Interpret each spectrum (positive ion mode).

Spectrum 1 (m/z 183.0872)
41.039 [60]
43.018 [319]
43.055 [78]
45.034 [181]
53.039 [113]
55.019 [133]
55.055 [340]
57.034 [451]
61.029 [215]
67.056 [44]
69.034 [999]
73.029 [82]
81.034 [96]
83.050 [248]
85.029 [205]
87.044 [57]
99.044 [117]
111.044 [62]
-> Tentative: Mannitol (C6H14O6, [M+H]+), C(O)(C(O)CO)C(O)C(O)CO, or a close isomer. Belongs to Organic oxygen compounds / Organooxygen compounds. tR 0.5 min.
Fragment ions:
- m/z 111.044 C6H7O2+ loss of H8O4
- m/z 99.044 C5H7O2+ loss of CH8O4
- m/z 87.044 C4H7O2+ loss of C2H8O4
- m/z 85.029 C4H5O2+ loss of C2H10O4
- m/z 83.050 C5H7O+
- m/z 81.034 C5H5O+
- m/z 73.029 C3H5O2+
- m/z 69.034 C4H5O+
- m/z 61.029 C2H5O2+
- m/z 57.034 C3H5O+
- m/z 55.055 C4H7+
- m/z 55.019 C3H3O+
- m/z 53.039 C4H5+
- m/z 45.034 C2H5O+
- m/z 43.055 C3H7+
- m/z 43.018 C2H3O+
- m/z 41.039 C3H5+

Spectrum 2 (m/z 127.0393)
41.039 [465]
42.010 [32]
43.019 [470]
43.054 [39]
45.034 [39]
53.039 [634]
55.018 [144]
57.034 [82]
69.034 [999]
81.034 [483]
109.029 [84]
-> Ion formula C6H7O3+; adduct and structure open. tR 0.5 min.
Fragment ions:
- m/z 109.029 C6H5O2+ loss of H2O
- m/z 81.034 C5H5O+ loss of CH2O2
- m/z 69.034 C4H5O+ loss of C2H2O2
- m/z 57.034 C3H5O+ loss of C3H2O2
- m/z 55.018 C3H3O+ loss of C3H4O2
- m/z 53.039 C4H5+ loss of C2H2O3
- m/z 43.019 C2H3O+ loss of C4H4O2
- m/z 41.039 C3H5+ loss of C3H2O3

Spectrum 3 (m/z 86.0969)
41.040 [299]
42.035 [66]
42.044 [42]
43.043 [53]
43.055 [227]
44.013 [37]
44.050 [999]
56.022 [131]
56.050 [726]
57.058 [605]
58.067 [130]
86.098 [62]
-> Ion formula C5H12N+; adduct and structure open. Possibly formed in the source. tR 0.6 min.
Fragment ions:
- m/z 56.050 C3H6N+ loss of C2H6
- m/z 44.050 C2H6N+ loss of C3H6
- m/z 43.055 C3H7+ loss of C2H5N

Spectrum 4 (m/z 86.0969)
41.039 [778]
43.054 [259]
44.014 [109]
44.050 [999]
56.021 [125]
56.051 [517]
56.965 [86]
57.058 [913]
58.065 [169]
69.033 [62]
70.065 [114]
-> Ion formula C5H12N+; adduct and structure open. Possibly formed in the source. tR 0.7 min.
Fragment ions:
- m/z 70.065 C4H8N+ loss of CH4
- m/z 58.065 C3H8N+ loss of C2H4
- m/z 56.051 C3H6N+ loss of C2H6
- m/z 44.050 C2H6N+ loss of C3H6
- m/z 43.054 C3H7+ loss of C2H5N
- m/z 41.039 C3H5+ loss of C2H7N

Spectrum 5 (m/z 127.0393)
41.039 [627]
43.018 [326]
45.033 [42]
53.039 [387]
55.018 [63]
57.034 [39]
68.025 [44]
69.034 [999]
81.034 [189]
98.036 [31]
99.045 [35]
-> Ion formula C6H7O3+; adduct and structure open. tR 0.7 min.
Fragment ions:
- m/z 81.034 C5H5O+ loss of CH2O2
- m/z 69.034 C4H5O+ loss of C2H2O2
- m/z 55.018 C3H3O+ loss of C3H4O2
- m/z 53.039 C4H5+ loss of C2H2O3
- m/z 45.033 C2H5O+ loss of C4H2O2
- m/z 43.018 C2H3O+ loss of C4H4O2
- m/z 41.039 C3H5+ loss of C3H2O3

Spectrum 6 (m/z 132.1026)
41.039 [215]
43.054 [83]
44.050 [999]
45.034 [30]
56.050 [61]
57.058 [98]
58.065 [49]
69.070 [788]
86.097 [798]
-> C6H13NO2, [M+H]+: Isoleucine or an isomer (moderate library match). CCC(C)C(N)C(=O)O Ambiguous: Leucine (CC(C)CC(N)C(=O)O) fits too. Compound class: Organic acids and derivatives > Carboxylic acids and derivatives. tR 0.7 min.
Fragment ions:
- m/z 86.097 C5H12N+ loss of CH2O2
- m/z 69.070 C5H9+ loss of CH5NO2
- m/z 58.065 C3H8N+ loss of C3H6O2
- m/z 56.050 C3H6N+ loss of C3H8O2
- m/z 45.034 C2H5O+ loss of C4H9NO
- m/z 44.050 C2H6N+ loss of C4H8O2
- m/z 41.039 C3H5+ loss of C3H9NO2

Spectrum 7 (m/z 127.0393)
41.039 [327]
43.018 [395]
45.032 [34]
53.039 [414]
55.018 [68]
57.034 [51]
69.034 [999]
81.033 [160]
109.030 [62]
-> Ion formula C6H7O3+; adduct and structure open. tR 0.7 min.
Fragment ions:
- m/z 81.033 C5H5O+ loss of CH2O2
- m/z 69.034 C4H5O+ loss of C2H2O2
- m/z 57.034 C3H5O+ loss of C3H2O2
- m/z 55.018 C3H3O+ loss of C3H4O2
- m/z 53.039 C4H5+ loss of C2H2O3
- m/z 43.018 C2H3O+ loss of C4H4O2
- m/z 41.039 C3H5+ loss of C3H2O3

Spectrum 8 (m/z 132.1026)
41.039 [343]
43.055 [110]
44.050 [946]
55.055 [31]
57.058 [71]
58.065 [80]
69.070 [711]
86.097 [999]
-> Formula C6H13NO2, ion [M+H]+. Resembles Isoleucine (C(N)(C(=O)O)C(C)CC) but not peak for peak; possibly an isomer. The spectrum does not separate it from Norleucine (CCCCC(N)C(=O)O). Class: Organic acids and derivatives / Carboxylic acids and derivatives. tR 0.7 min.
Fragment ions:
- m/z 86.097 C5H12N+ loss of CH2O2
- m/z 69.070 C5H9+ loss of CH5NO2
- m/z 58.065 C3H8N+ loss of C3H6O2
- m/z 55.055 C4H7+ loss of C2H7NO2
- m/z 44.050 C2H6N+ loss of C4H8O2
- m/z 41.039 C3H5+ loss of C3H9NO2

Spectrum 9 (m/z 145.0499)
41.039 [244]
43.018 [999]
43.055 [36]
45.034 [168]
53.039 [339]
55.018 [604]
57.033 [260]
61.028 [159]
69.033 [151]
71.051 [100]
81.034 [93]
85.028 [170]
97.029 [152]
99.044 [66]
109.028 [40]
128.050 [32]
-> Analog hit: Maltol | Cc1occc(=O)c1O | [M+H]+ | delta +18.0106 | +H2O. (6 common, 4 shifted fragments) That gives C6H9O4+. Treat the relationship as a lead only. tR 0.8 min.
Fragment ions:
- m/z 97.029 C5H5O2+ loss of CH4O2
- m/z 61.028 C2H5O2+ loss of C4H4O2
- m/z 55.018 C3H3O+ loss of C3H6O3
- m/z 53.039 C4H5+ loss of C2H4O4
- m/z 43.055 C3H7+
- m/z 43.018 C2H3O+
- m/z 41.039 C3H5+

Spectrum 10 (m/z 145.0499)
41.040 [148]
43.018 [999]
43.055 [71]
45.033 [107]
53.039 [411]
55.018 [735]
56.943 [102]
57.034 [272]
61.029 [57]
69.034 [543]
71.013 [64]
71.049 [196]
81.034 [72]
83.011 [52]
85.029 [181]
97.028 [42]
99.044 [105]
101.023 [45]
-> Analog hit: 1,6-anhydro-b-glucose | OC1C2COC(O2)C(O)C1O | [M+H]+ | delta -18.0106 | -H2O. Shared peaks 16, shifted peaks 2. Ion formula C6H9O4+. The link is tentative. tR 0.8 min.
Fragment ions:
- m/z 101.023 C4H5O3+ loss of C2H4O
- m/z 99.044 C5H7O2+ loss of CH2O2
- m/z 97.028 C5H5O2+ loss of CH4O2
- m/z 85.029 C4H5O2+ loss of C2H4O2
- m/z 81.034 C5H5O+ loss of CH2O2 + H2O
- m/z 71.049 C4H7O+ loss of C2H2O3
- m/z 69.034 C4H5O+ loss of C2H4O3
- m/z 61.029 C2H5O2+ loss of C4H4O2
- m/z 57.034 C3H5O+ loss of C3H4O3
- m/z 55.018 C3H3O+ loss of C3H6O3
- m/z 53.039 C4H5+ loss of C2H4O4
- m/z 45.033 C2H5O+
- m/z 43.055 C3H7+
- m/z 43.018 C2H3O+

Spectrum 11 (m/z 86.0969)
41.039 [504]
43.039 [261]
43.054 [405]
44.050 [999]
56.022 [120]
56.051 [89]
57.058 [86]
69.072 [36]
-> Ion formula C5H12N+; adduct and structure open. Possibly formed in the source. tR 0.8 min.
Fragment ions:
- m/z 56.051 C3H6N+ loss of C2H6
- m/z 44.050 C2H6N+ loss of C3H6
- m/z 43.054 C3H7+ loss of C2H5N
- m/z 41.039 C3H5+ loss of C2H7N

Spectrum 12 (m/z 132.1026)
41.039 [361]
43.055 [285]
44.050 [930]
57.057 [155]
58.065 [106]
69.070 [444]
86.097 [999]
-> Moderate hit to Isoleucine, OC(=O)C(N)C(C)CC; C6H13NO2 as [M+H]+. The formula is firmer than the structure. Ambiguous: Leucine (CC(C)CC(N)C(=O)O) fits too. Class: Organic acids and derivatives > Carboxylic acids and derivatives. tR 0.8 min.
Fragment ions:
- m/z 86.097 C5H12N+ loss of CH2O2
- m/z 69.070 C5H9+ loss of CH5NO2
- m/z 58.065 C3H8N+ loss of C3H6O2
- m/z 44.050 C2H6N+ loss of C4H8O2
- m/z 41.039 C3H5+ loss of C3H9NO2

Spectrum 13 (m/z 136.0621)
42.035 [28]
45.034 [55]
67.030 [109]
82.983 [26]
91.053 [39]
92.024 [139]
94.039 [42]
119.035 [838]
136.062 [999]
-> Level 2: Adenine | C5H5N5 | [M+H]+ | c12ncnc-1c(N)nc[nH]2. Class: Imidazopyrimidines. tR 0.9 min.
Fragment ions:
- m/z 136.062 C5H6N5+ (precursor)
- m/z 119.035 C5H3N4+ loss of NH3
- m/z 92.024 C4H2N3+ loss of CH4N2
- m/z 67.030 C3H3N2+ loss of C2H3N3

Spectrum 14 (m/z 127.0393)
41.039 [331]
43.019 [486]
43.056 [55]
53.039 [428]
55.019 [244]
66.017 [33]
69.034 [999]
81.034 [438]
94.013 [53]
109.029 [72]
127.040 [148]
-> Ion formula C6H7O3+; adduct and structure open. tR 0.9 min.
Fragment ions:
- m/z 127.040 C6H7O3+ (precursor)
- m/z 109.029 C6H5O2+ loss of H2O
- m/z 81.034 C5H5O+ loss of CH2O2
- m/z 69.034 C4H5O+ loss of C2H2O2
- m/z 55.019 C3H3O+ loss of C3H4O2
- m/z 53.039 C4H5+ loss of C2H2O3
- m/z 43.019 C2H3O+ loss of C4H4O2
- m/z 41.039 C3H5+ loss of C3H2O3

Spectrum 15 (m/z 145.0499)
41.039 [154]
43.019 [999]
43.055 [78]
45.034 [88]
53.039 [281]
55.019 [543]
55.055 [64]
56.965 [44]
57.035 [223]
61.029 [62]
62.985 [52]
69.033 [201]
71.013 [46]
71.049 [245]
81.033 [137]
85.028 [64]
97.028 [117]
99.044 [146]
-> Ion formula C6H9O4+; adduct and structure open. tR 1.0 min.
Fragment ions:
- m/z 99.044 C5H7O2+ loss of CH2O2
- m/z 85.028 C4H5O2+ loss of C2H4O2
- m/z 81.033 C5H5O+ loss of CH2O2 + H2O
- m/z 71.049 C4H7O+ loss of C2H2O3
- m/z 71.013 C3H3O2+ loss of C3H6O2
- m/z 69.033 C4H5O+ loss of C2H4O3
- m/z 61.029 C2H5O2+ loss of C4H4O2
- m/z 55.055 C4H7+ loss of C2H2O4
- m/z 55.019 C3H3O+ loss of C3H6O3
- m/z 53.039 C4H5+ loss of C2H4O4
- m/z 45.034 C2H5O+
- m/z 43.055 C3H7+
- m/z 43.019 C2H3O+
- m/z 41.039 C3H5+

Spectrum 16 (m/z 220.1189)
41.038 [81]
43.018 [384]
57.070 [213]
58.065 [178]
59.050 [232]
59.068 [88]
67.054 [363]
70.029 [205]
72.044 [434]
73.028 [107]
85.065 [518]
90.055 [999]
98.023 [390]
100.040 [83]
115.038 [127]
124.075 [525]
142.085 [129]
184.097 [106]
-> pantothenic acid, C9H17NO5, [M+H]+, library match (level 2). SMILES CC(C)(CO)C(O)C(=O)NCCC(=O)O. Compound class: Organooxygen compounds. tR 2.1 min.
Fragment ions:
- m/z 184.097 C9H14NO3+ loss of 2 H2O
- m/z 124.075 C7H10NO+ loss of C2H8O4
- m/z 100.040 C4H6NO2+
- m/z 98.023 C4H4NO2+
- m/z 90.055 C3H8NO2+
- m/z 85.065 C5H9O+
- m/z 73.028 C3H5O2+
- m/z 72.044 C3H6NO+
- m/z 70.029 C3H4NO+
- m/z 67.054 C5H7+
- m/z 59.050 C3H7O+
- m/z 57.070 C4H9+
- m/z 43.018 C2H3O+
- m/z 41.038 C3H5+

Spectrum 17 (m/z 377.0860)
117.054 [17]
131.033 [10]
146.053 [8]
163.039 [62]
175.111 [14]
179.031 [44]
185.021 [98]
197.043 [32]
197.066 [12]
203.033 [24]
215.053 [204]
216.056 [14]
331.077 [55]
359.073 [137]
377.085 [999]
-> C16H18O9, seen as [M+Na]+. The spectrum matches Chlorogenic Acid, O=C(C=Cc1ccc(O)c(O)c1)OC1CC(O)(C(=O)O)CC(O)C1O (MSI level 2). Compound class: Organooxygen compounds. tR 2.4 min.
Fragment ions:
- m/z 377.085 C16H18NaO9+ (precursor)
- m/z 359.073 C16H16NaO8+ loss of H2O
- m/z 215.053 C7H12NaO6+
- m/z 197.043 C7H10NaO5+
- m/z 185.021 C9H6NaO3+
- m/z 179.031 C7H8NaO4+
- m/z 163.039 C9H7O3+ caffeoyl acylium

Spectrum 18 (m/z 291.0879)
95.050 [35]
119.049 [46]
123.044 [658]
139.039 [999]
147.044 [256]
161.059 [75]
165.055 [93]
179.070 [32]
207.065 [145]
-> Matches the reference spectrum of epicatechin. Formula C15H14O6, ion [M+H]+, structure Oc1cc(O)c2c(c1)OC(c1ccc(O)c(O)c1)C(O)C2. The isomer 3`,4,4`,5,7-Pentahydroxyflavan (Oc1cc(O)c2c(c1)OC(c1ccc(O)c(O)c1)CC2O) fits about as well. Compound class: Phenylpropanoids and polyketides / Flavonoids. tR 2.5 min.
Fragment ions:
- m/z 207.065 C11H11O4+ loss of C4H4O2
- m/z 165.055 C9H9O3+
- m/z 147.044 C9H7O2+
- m/z 139.039 C7H7O3+
- m/z 123.044 C7H7O2+
- m/z 119.049 C8H7O+
- m/z 95.050 C6H7O+

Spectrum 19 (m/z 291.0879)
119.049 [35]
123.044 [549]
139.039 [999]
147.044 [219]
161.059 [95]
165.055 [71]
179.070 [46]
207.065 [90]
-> Level 2: epicatechin | C15H14O6 | [M+H]+ | Oc1ccc(C2Oc3cc(O)cc(O)c3CC2O)cc1O Alternative with the same formula: 3`,4,4`,5,7-Pentahydroxyflavan (Oc1cc(O)c2c(c1)OC(c1ccc(O)c(O)c1)CC2O). Class: Phenylpropanoids and polyketides > Flavonoids. tR 2.6 min.
Fragment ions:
- m/z 207.065 C11H11O4+ loss of C4H4O2
- m/z 179.070 C10H11O3+
- m/z 165.055 C9H9O3+
- m/z 161.059 C10H9O2+
- m/z 147.044 C9H7O2+
- m/z 139.039 C7H7O3+
- m/z 123.044 C7H7O2+
- m/z 119.049 C8H7O+

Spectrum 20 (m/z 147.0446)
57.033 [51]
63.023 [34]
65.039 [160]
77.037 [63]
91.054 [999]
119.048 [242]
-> Ion formula C9H7O2+; adduct and structure open. tR 2.7 min.
Fragment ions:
- m/z 91.054 C7H7+ loss of C2O2
- m/z 65.039 C5H5+ loss of C4H2O2

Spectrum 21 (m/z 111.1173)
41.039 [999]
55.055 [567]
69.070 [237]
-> Ion formula C8H15+; adduct and structure open. tR 3.5 min.
Fragment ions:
- m/z 69.070 C5H9+ loss of C3H6
- m/z 55.055 C4H7+ loss of C4H8
- m/z 41.039 C3H5+ loss of C5H10

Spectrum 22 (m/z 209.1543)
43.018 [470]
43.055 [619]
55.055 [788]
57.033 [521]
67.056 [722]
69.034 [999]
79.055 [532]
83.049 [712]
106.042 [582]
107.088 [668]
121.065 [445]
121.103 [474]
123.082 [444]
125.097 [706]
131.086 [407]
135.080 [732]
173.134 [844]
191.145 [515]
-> Ion formula C13H21O2+; adduct and structure open. tR 3.9 min.
Fragment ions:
- m/z 191.145 C13H19O+ loss of H2O
- m/z 131.086 C10H11+ loss of C3H10O2
- m/z 125.097 C8H13O+ loss of C5H8O
- m/z 121.065 C8H9O+ loss of C5H12O
- m/z 106.042 C7H6O+•
- m/z 83.049 C5H7O+
- m/z 79.055 C6H7+
- m/z 69.034 C4H5O+
- m/z 57.033 C3H5O+
- m/z 55.055 C4H7+
- m/z 43.018 C2H3O+
Possible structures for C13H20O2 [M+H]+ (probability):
- CC(=O)C=CC12OC1(C)CCCC2(C)C (0.27)
- other (0.73)

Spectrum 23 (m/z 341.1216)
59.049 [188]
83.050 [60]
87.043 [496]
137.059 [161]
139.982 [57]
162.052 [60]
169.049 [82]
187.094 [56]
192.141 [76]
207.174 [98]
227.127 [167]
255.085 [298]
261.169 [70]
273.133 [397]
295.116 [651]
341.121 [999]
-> Ion C14H22NaO8+, likely [M+Na]+ of C14H22O8; structure open. tR 4.5 min.
Fragment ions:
- m/z 341.121 C14H22NaO8+ (precursor)
- m/z 295.116 C13H20NaO6+ loss of CH2O2
- m/z 273.133 C13H21O6+ loss of CHNaO2
- m/z 255.085 C10H16NaO6+ loss of C4H6O2
- m/z 187.094 C7H16NaO4+
- m/z 169.049 C8H9O4+
- m/z 137.059 C6H10NaO2+
- m/z 83.050 C5H7O+
- m/z 59.049 C3H7O+
Possible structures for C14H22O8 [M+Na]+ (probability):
- O=COCCCOC(=O)CCCCC(=O)OCCCOC=O (in silico) (0.07)
- CC(COC(=O)CCCCC(=O)OCC(C)OC=O)OC=O (in silico) (0.04)
- other (0.89)

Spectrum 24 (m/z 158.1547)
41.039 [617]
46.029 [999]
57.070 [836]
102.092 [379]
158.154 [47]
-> Ion C9H20NO+, likely [M+H]+ of C9H19NO; structure open. Likely class: Carboxylic acids and derivatives. tR 4.6 min.
Fragment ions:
- m/z 158.154 C9H20NO+ (precursor)
- m/z 102.092 C5H12NO+ loss of C4H8
- m/z 57.070 C4H9+
- m/z 46.029 CH4NO+
- m/z 41.039 C3H5+

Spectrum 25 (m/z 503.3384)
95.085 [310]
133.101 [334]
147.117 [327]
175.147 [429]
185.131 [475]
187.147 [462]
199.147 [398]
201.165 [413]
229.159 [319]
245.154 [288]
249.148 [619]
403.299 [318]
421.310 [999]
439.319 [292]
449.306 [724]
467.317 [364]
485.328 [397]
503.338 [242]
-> Ion formula C30H47O6+; adduct and structure open. Likely class: Prenol lipids. tR 5.0 min.
Fragment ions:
- m/z 503.338 C30H47O6+ (precursor)
- m/z 485.328 C30H45O5+ loss of H2O
- m/z 467.317 C30H43O4+ loss of 2 H2O
- m/z 449.306 C30H41O3+ loss of 3 H2O
- m/z 421.310 C29H41O2+ loss of CH6O4
- m/z 403.299 C29H39O+
- m/z 245.154 C16H21O2+
- m/z 229.159 C16H21O+
- m/z 201.165 C15H21+
- m/z 147.117 C11H15+
- m/z 133.101 C10H13+

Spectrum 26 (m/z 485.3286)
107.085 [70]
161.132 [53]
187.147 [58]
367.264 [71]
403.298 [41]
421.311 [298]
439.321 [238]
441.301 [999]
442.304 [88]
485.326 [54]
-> Ion formula C30H45O5+; adduct and structure open. tR 5.2 min.
Fragment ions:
- m/z 485.326 C30H45O5+ (precursor)
- m/z 441.301 C28H41O4+ loss of C2H4O
- m/z 439.321 C29H43O3+ loss of CH2O2
- m/z 421.311 C29H41O2+ loss of CH2O2 + H2O
- m/z 403.298 C29H39O+ loss of CH6O4
- m/z 367.264 C25H35O2+
- m/z 161.132 C12H17+
- m/z 107.085 C8H11+

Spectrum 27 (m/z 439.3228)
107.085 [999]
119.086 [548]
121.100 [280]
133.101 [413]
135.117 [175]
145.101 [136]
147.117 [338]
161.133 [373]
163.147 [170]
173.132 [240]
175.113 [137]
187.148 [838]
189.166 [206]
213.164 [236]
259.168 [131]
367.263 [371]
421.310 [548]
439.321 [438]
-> Ion formula C29H43O3+; adduct and structure open. tR 5.2 min.
Fragment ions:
- m/z 439.321 C29H43O3+ (precursor)
- m/z 421.310 C29H41O2+ loss of H2O
- m/z 367.263 C25H35O2+ loss of C4H8O
- m/z 213.164 C16H21+
- m/z 187.148 C14H19+
- m/z 175.113 C12H15O+
- m/z 173.132 C13H17+
- m/z 161.133 C12H17+
- m/z 147.117 C11H15+
- m/z 145.101 C11H13+
- m/z 135.117 C10H15+
- m/z 133.101 C10H13+
- m/z 119.086 C9H11+
- m/z 107.085 C8H11+

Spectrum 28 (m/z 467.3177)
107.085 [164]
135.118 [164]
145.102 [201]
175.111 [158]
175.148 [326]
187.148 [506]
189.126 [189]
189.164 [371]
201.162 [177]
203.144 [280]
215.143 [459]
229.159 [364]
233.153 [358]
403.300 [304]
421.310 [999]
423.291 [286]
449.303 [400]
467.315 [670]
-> Ion formula C30H43O4+; adduct and structure open. tR 5.2 min.
Fragment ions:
- m/z 467.315 C30H43O4+ (precursor)
- m/z 423.291 C28H39O3+ loss of C2H4O
- m/z 421.310 C29H41O2+ loss of CH2O2
- m/z 403.300 C29H39O+ loss of CH2O2 + H2O
- m/z 233.153 C15H21O2+
- m/z 229.159 C16H21O+
- m/z 215.143 C15H19O+
- m/z 203.144 C14H19O+
- m/z 189.164 C14H21+
- m/z 187.148 C14H19+
- m/z 175.148 C13H19+
- m/z 175.111 C12H15O+
- m/z 145.102 C11H13+
- m/z 135.118 C10H15+

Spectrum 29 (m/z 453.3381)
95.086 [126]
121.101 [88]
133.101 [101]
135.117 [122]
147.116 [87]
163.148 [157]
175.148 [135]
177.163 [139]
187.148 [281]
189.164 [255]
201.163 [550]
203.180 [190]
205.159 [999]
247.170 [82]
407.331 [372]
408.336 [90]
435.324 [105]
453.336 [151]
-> Ion formula C30H45O3+; adduct and structure open. Likely class: Prenol lipids. tR 5.4 min.
Fragment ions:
- m/z 453.336 C30H45O3+ (precursor)
- m/z 407.331 C29H43O+ loss of CH2O2
- m/z 247.170 C16H23O2+
- m/z 205.159 C14H21O+
- m/z 203.180 C15H23+
- m/z 201.163 C15H21+
- m/z 189.164 C14H21+
- m/z 187.148 C14H19+
- m/z 177.163 C13H21+
- m/z 175.148 C13H19+
- m/z 163.148 C12H19+
- m/z 147.116 C11H15+
- m/z 135.117 C10H15+
- m/z 133.101 C10H13+
- m/z 121.101 C9H13+
- m/z 95.086 C7H11+

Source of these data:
Method: positive ESI, C18, iterative data-dependent MS/MS, collision energy 20 eV
Run type: pooled QC
Project: Apple Fruit Methanolic Extraction of Metabolites - Data Dependent LC-MSMS
Tags: apple, methanol, fruit, food, metabolomics
Accession: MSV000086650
